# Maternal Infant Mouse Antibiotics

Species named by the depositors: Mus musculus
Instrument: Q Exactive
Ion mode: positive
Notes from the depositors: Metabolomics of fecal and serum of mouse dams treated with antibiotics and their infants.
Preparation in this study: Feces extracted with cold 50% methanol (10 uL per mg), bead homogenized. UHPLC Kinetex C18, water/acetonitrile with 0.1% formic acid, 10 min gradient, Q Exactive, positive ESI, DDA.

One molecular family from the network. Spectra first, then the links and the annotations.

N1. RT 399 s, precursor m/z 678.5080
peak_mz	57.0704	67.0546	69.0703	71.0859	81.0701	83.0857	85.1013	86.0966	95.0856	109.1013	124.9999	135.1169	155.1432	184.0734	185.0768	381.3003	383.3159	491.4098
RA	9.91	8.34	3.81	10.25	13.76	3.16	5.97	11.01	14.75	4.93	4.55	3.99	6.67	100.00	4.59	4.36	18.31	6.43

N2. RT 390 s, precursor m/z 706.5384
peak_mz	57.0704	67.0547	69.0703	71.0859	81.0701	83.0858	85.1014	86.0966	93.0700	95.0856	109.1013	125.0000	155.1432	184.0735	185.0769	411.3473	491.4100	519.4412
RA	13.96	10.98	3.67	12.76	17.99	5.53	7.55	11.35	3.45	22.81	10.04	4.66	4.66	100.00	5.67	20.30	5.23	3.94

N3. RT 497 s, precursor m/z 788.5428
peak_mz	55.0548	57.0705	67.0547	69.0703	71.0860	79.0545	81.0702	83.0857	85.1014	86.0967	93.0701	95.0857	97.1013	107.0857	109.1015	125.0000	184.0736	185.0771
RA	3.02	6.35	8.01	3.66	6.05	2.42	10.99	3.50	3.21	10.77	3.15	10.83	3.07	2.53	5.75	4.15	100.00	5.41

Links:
N3 = N2 +C4H2O2 (82.0045)
N3 = N1 +C6H6O2 (110.0349)

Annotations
N3: C42H79NO10P+; most likely C42H78NO10P as [M+H]+. No structure assigned. Class: Glycerophospholipids. Confidence 0.97.
N2: Level 3: PC 30:0 | C38H76NO8P | [M+H]+.
N1: Lipid: PC 28:0 (C36H72NO8P, [M+H]+). Sum composition; the individual chains are not resolved.
